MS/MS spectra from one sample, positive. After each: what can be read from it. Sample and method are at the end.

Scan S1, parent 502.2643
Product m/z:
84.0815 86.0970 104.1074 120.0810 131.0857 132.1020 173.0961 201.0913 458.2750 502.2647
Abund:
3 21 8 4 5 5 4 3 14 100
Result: Best formula C23H34F3N5O4 as [M+H]+; not identified further. Retention time: 5.4 min.
Peak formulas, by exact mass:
  502.2647 = precursor
  458.2750 = C22H35F3N5O2+ loss of CO2
  201.0913 = C13H13O2+
  173.0961 = C12H13O+
  132.1020 = C6H14NO2+
  120.0810 = C8H10N+
  104.1074 = C5H14NO+
  86.0970 = C5H12N+
  84.0815 = C5H10N+

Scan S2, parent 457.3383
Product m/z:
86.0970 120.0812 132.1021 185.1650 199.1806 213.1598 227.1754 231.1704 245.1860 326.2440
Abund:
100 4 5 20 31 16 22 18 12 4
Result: C23H45N4O5+; most likely C23H44N4O5 as [M+H]+. No structure assigned. (p = 0.95). Retention time: 5.4 min.
Peak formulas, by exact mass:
  245.1860 = C12H25N2O3+
  231.1704 = C11H23N2O3+
  227.1754 = C12H23N2O2+
  213.1598 = C11H21N2O2+
  199.1806 = C11H23N2O+
  185.1650 = C10H21N2O+
  132.1021 = C6H14NO2+
  120.0812 = C8H10N+
  86.0970 = C5H12N+

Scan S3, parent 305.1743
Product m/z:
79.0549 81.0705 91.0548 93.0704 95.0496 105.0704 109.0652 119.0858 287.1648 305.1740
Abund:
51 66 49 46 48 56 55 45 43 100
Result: Composition C18H25O4+; not identified further. (p = 1.00). Retention time: 5.4 min.
Peak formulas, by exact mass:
  305.1740 = precursor
  287.1648 = C18H23O3+ loss of H2O
  119.0858 = C9H11+
  109.0652 = C7H9O+
  105.0704 = C8H9+
  95.0496 = C6H7O+
  93.0704 = C7H9+
  91.0548 = C7H7+
  81.0705 = C6H9+
  79.0549 = C6H7+

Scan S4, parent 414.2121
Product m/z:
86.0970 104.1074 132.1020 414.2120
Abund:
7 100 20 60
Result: Formula only (level 4): ion C20H32NO8+; adduct uncertain. Retention time: 5.4 min.

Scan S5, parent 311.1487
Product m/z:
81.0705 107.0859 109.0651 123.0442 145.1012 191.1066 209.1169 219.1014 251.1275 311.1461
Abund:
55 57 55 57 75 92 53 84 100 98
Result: No annotation. Retention time: 5.4 min.

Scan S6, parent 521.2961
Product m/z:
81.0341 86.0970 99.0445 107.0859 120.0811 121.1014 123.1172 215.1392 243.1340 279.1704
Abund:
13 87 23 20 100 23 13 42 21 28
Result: Composition C26H41N4O7+; not identified further. (p = 1.00). Retention time: 5.5 min.
Peak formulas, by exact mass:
  279.1704 = C15H23N2O3+
  243.1340 = C11H19N2O4+
  215.1392 = C10H19N2O3+
  123.1172 = C9H15+
  120.0811 = C8H10N+
  107.0859 = C8H11+
  99.0445 = C5H7O2+
  86.0970 = C5H12N+
  81.0341 = C5H5O+

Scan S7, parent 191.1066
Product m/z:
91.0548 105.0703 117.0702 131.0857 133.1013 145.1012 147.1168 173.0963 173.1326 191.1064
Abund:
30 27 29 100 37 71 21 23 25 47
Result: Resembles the [M+H-H2O]+ spectrum of FA 18:4+1O (CCC=CCC1C(=O)C=CC1CCCCCCCC(=O)O, m/z 275.2006); the precursor differs by -C6H12. That gives C12H15O2+. The scaffold is a hypothesis. Retention time: 5.5 min.
Peak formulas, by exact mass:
  191.1064 = precursor
  173.0963 = C12H13O+ loss of H2O
  147.1168 = C11H15+ loss of CO2
  117.0702 = C9H9+ loss of C3H6O2
  105.0703 = C8H9+ loss of C4H6O2
  91.0548 = C7H7+

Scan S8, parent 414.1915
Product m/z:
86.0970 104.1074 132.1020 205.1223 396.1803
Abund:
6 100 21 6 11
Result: Level 4: C23H28NO6+. Retention time: 5.5 min.
Peak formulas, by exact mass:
  396.1803 = C23H26NO5+ loss of H2O
  205.1223 = C13H17O2+
  132.1020 = C6H14NO2+
  104.1074 = C5H14NO+
  86.0970 = C5H12N+

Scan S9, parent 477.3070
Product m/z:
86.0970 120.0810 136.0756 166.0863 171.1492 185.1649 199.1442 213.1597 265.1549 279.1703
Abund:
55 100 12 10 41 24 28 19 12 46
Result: C25H41N4O5+; most likely C25H40N4O5 as [M+H]+. No structure assigned. (p = 0.97). Retention time: 5.5 min.
Peak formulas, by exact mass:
  279.1703 = C15H23N2O3+
  265.1549 = C14H21N2O3+
  213.1597 = C11H21N2O2+
  199.1442 = C10H19N2O2+
  185.1649 = C10H21N2O+
  171.1492 = C9H19N2O+
  166.0863 = C9H12NO2+
  136.0756 = C8H10NO+
  120.0810 = C8H10N+
  86.0970 = C5H12N+

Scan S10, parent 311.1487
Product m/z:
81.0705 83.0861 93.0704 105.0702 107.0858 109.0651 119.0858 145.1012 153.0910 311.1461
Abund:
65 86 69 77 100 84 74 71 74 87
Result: Unassigned. Retention time: 5.6 min.

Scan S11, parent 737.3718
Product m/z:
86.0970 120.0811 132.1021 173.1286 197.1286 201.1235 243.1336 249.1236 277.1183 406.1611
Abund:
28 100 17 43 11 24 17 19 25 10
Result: C34H53N6O12+; most likely C34H52N6O12 as [M+H]+. No structure assigned. (p = 0.99). Retention time: 5.6 min.
Peak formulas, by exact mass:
  406.1611 = C19H24N3O7+
  277.1183 = C14H17N2O4+
  249.1236 = C13H17N2O3+
  243.1336 = C11H19N2O4+
  201.1235 = C9H17N2O3+
  197.1286 = C10H17N2O2+
  173.1286 = C8H17N2O2+
  132.1021 = C6H14NO2+
  120.0811 = C8H10N+
  86.0970 = C5H12N+

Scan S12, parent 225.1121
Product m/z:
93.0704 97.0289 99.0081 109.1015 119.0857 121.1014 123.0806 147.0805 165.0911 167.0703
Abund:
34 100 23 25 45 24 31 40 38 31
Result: Composition C12H17O4+; not identified further. (p = 0.99). Retention time: 5.7 min.
Peak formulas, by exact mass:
  167.0703 = C9H11O3+ loss of C3H6O
  165.0911 = C10H13O2+ loss of C2H4O2
  147.0805 = C10H11O+ loss of C2H6O3
  119.0857 = C9H11+
  109.1015 = C8H13+
  99.0081 = C4H3O3+
  97.0289 = C5H5O2+
  93.0704 = C7H9+

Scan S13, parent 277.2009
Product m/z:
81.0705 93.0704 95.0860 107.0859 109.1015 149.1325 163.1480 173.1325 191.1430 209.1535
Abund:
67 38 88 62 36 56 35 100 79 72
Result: C14H29O5+; most likely C14H28O5 as [M+H]+. No structure assigned. (p = 0.98). Retention time: 5.7 min.
Peak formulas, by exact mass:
  209.1535 = C13H21O2+ loss of CH8O3
  191.1430 = C13H19O+ loss of CH10O4
  173.1325 = C13H17+
  163.1480 = C12H19+
  149.1325 = C11H17+
  109.1015 = C8H13+
  107.0859 = C8H11+
  95.0860 = C7H11+
  93.0704 = C7H9+
  81.0705 = C6H9+

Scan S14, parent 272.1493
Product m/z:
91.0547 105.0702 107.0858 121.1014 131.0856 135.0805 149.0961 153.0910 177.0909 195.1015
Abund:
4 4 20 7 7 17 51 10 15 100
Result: Composition C13H22NO5+; not identified further. (p = 1.00). Retention time: 5.7 min.
Peak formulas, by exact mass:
  195.1015 = C11H15O3+ loss of C2H7NO2
  177.0909 = C11H13O2+ loss of C2H9NO3
  153.0910 = C9H13O2+
  149.0961 = C10H13O+
  135.0805 = C9H11O+
  107.0858 = C8H11+

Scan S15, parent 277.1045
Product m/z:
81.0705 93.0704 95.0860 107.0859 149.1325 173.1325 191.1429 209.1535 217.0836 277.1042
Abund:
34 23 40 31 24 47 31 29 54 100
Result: C13H18NaO5+; most likely C13H18O5 as [M+Na]+. No structure assigned. (p = 0.98). Retention time: 5.7 min.
Peak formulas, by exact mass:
  277.1042 = precursor
  217.0836 = C11H14NaO3+ loss of C2H4O2
  149.1325 = C11H17+
  107.0859 = C8H11+
  95.0860 = C7H11+
  93.0704 = C7H9+
  81.0705 = C6H9+

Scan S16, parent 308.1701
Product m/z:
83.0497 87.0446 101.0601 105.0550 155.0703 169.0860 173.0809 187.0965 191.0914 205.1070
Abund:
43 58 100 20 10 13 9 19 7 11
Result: C13H26NO7+; most likely C13H22O7 as [M+NH4]+. No structure assigned. (p = 1.00). Retention time: 5.7 min.
Peak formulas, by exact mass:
  205.1070 = C9H17O5+
  191.0914 = C8H15O5+
  187.0965 = C9H15O4+
  173.0809 = C8H13O4+
  169.0860 = C9H13O3+
  155.0703 = C8H11O3+
  105.0550 = C4H9O3+
  101.0601 = C5H9O2+
  87.0446 = C4H7O2+
  83.0497 = C5H7O+
Ranked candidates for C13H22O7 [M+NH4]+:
  COC(=O)CC(C)OC(=O)CC(C)OC(=O)CC(C)O, p=0.13
  3-[3-(4-hydroxybutanoyloxy)pentanoyloxy]butanoic acid, CCC(CC(=O)OC(C)CC(=O)O)OC(=O)CCCO, p=0.04
  none of these, p=0.83

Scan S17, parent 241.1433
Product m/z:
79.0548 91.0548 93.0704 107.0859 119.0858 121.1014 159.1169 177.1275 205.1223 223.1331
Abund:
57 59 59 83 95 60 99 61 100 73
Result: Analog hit: Dihydroartemisinin | CC1CCC2C(C)C(O)OC3OC4(C)CCC1C32OO4 | [M+H-H2O]+ | delta -26.0157 | -C2H2. That gives C13H21O4+. The link is tentative. Retention time: 5.7 min.
Peak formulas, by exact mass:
  223.1331 = C13H19O3+ loss of H2O
  205.1223 = C13H17O2+ loss of 2 H2O
  177.1275 = C12H17O+ loss of CH2O2 + H2O
  159.1169 = C12H15+ loss of CH6O4
  119.0858 = C9H11+
  107.0859 = C8H11+
  93.0704 = C7H9+
  91.0548 = C7H7+
  79.0548 = C6H7+

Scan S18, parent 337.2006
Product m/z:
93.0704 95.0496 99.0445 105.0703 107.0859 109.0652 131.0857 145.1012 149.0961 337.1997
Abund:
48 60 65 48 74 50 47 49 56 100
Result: Precursor ion composition C19H29O5+; no structure assigned. Retention time: 5.8 min.
Peak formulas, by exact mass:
  337.1997 = precursor
  149.0961 = C10H13O+
  109.0652 = C7H9O+
  107.0859 = C8H11+
  105.0703 = C8H9+
  99.0445 = C5H7O2+
  95.0496 = C6H7O+
  93.0704 = C7H9+

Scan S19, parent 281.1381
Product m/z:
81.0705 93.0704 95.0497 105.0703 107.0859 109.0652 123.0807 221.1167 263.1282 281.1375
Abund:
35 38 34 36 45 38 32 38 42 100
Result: C15H21O5+; most likely C15H20O5 as [M+H]+. No structure assigned. (p = 0.91). Retention time: 5.8 min.
Peak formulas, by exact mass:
  281.1375 = precursor
  263.1282 = C15H19O4+ loss of H2O
  221.1167 = C13H17O3+ loss of C2H4O2
  109.0652 = C7H9O+
  107.0859 = C8H11+
  105.0703 = C8H9+
  95.0497 = C6H7O+
  93.0704 = C7H9+
  81.0705 = C6H9+

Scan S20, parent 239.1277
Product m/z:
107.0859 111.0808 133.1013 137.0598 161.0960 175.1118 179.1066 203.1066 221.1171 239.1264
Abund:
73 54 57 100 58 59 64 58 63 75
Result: No confident match or formula. Retention time: 5.8 min.

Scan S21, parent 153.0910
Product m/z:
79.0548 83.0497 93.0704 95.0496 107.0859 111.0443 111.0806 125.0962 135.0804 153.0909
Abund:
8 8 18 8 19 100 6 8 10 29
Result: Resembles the [M+H]+ spectrum of 2-Methyl-5-(prop-1-en-2-yl)cyclohex-3-enone (C=C(C)C1C=CC(C)C(=O)C1, m/z 151.1117); the precursor differs by +O -CH2. That gives C9H12O2 ([M+H]+). The scaffold is a hypothesis. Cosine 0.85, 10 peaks. Retention time: 5.8 min.
Peak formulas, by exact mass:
  153.0909 = precursor
  135.0804 = C9H11O+ loss of H2O
  125.0962 = C8H13O+ loss of CO
  111.0806 = C7H11O+ loss of C2H2O
  111.0443 = C6H7O2+ loss of C3H6
  107.0859 = C8H11+ loss of CH2O2
  95.0496 = C6H7O+ loss of C3H6O
  93.0704 = C7H9+ loss of C2H4O2
  83.0497 = C5H7O+ loss of C4H6O

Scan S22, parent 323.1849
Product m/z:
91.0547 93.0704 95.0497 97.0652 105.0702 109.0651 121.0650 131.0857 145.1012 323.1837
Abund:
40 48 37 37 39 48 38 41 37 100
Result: Unassigned. Retention time: 5.9 min.

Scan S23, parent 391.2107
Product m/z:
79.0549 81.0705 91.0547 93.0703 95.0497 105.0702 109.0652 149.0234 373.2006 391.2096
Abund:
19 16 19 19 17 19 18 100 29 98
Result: No confident match or formula. Retention time: 5.9 min.

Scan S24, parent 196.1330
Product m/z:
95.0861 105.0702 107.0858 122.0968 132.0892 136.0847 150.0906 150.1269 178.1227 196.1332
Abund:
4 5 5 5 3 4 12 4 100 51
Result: Composition C11H18NO2+; not identified further. (p = 1.00). Retention time: 5.9 min.
Peak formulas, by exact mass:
  196.1332 = precursor
  178.1227 = C11H16NO+ loss of H2O
  150.0906 = C9H12NO+ loss of C2H6O
  122.0968 = C8H12N+ loss of C3H6O2
  107.0858 = C8H11+ loss of C3H7NO2
  105.0702 = C8H9+ loss of C3H9NO2

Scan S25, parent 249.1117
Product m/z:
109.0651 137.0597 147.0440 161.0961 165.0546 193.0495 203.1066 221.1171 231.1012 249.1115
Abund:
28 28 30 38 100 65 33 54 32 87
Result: Composition C14H17O4+; not identified further. (p = 0.99). Retention time: 5.9 min.
Peak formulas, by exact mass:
  249.1115 = precursor
  231.1012 = C14H15O3+ loss of H2O
  221.1171 = C13H17O3+ loss of CO
  203.1066 = C13H15O2+ loss of CH2O2
  193.0495 = C10H9O4+ loss of C4H8
  165.0546 = C9H9O3+ loss of C5H8O
  161.0961 = C11H13O+ loss of C3H4O3
  147.0440 = C9H7O2+
  137.0597 = C8H9O2+
  109.0651 = C7H9O+

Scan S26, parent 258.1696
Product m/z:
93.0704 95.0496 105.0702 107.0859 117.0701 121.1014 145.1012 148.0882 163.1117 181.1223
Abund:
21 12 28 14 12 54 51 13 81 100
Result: C13H24NO4+; most likely C13H20O4 as [M+NH4]+. No structure assigned. (p = 0.99). Retention time: 6.0 min.
Peak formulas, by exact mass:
  181.1223 = C11H17O2+ loss of C2H7NO2
  163.1117 = C11H15O+ loss of C2H9NO3
  148.0882 = C10H12O+•
  117.0701 = C9H9+
  107.0859 = C8H11+
  105.0702 = C8H9+
  95.0496 = C6H7O+
  93.0704 = C7H9+

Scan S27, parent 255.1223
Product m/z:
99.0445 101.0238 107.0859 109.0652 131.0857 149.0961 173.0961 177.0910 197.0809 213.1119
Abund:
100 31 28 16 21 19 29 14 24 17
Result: C13H19O5+; most likely C13H18O5 as [M+H]+. No structure assigned. (p = 0.84). Retention time: 6.0 min.
Peak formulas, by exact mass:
  213.1119 = C11H17O4+ loss of C2H2O
  197.0809 = C10H13O4+ loss of C3H6O
  177.0910 = C11H13O2+ loss of C2H6O3
  173.0961 = C12H13O+ loss of CH6O4
  149.0961 = C10H13O+
  109.0652 = C7H9O+
  107.0859 = C8H11+
  101.0238 = C4H5O3+
  99.0445 = C5H7O2+

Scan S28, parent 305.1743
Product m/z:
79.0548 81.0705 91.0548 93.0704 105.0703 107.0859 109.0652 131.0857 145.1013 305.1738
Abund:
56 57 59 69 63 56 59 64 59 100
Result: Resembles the [M+H]+ spectrum of 4-Androsten-11beta-ol-3,17-dione (CC12CC(O)C3C(CCC4=CC(=O)CCC43C)C1CCC2=O, m/z 303.1955); the precursor differs by +O -CH2. So [M+H]+ of C18H24O4. The link is tentative. Retention time: 6.0 min.
Peak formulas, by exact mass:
  305.1738 = precursor
  109.0652 = C7H9O+
  107.0859 = C8H11+
  105.0703 = C8H9+
  93.0704 = C7H9+
  91.0548 = C7H7+
  81.0705 = C6H9+
  79.0548 = C6H7+

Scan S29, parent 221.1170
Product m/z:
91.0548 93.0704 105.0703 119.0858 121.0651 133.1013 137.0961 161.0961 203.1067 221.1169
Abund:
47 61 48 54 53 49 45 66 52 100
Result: Level 3: related to the [M+H]+ ion of Eremofortin B, C=C(C)C1CC2(C)C(=CC1=O)C1OC1C(O)C2C, with -C2H4 (-28.0313 Da). Ion C13H17O3+, neutral C13H16O3. The scaffold is a hypothesis. Retention time: 6.0 min.
Peak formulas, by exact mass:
  221.1169 = precursor
  161.0961 = C11H13O+ loss of C2H4O2
  137.0961 = C9H13O+ loss of C4H4O2
  121.0651 = C8H9O+
  119.0858 = C9H11+
  105.0703 = C8H9+
  93.0704 = C7H9+
  91.0548 = C7H7+

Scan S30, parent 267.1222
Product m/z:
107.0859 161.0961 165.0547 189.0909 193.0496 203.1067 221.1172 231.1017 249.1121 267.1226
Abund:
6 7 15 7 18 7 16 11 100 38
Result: C14H19O5+; most likely C14H18O5 as [M+H]+. No structure assigned. (p = 0.90). Retention time: 6.1 min.
Peak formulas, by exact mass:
  267.1226 = precursor
  249.1121 = C14H17O4+ loss of H2O
  231.1017 = C14H15O3+ loss of 2 H2O
  221.1172 = C13H17O3+ loss of CH2O2
  203.1067 = C13H15O2+ loss of CH2O2 + H2O
  193.0496 = C10H9O4+ loss of C4H10O
  189.0909 = C12H13O2+ loss of C2H6O3
  165.0547 = C9H9O3+
  161.0961 = C11H13O+
  107.0859 = C8H11+

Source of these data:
Source given for the study: environmental samples
Instrument: Q Exactive
Material: seawater dissolved organic matter
Extract: PPL solid-phase extraction
Method: positive mode
Setting: sea foam
Title: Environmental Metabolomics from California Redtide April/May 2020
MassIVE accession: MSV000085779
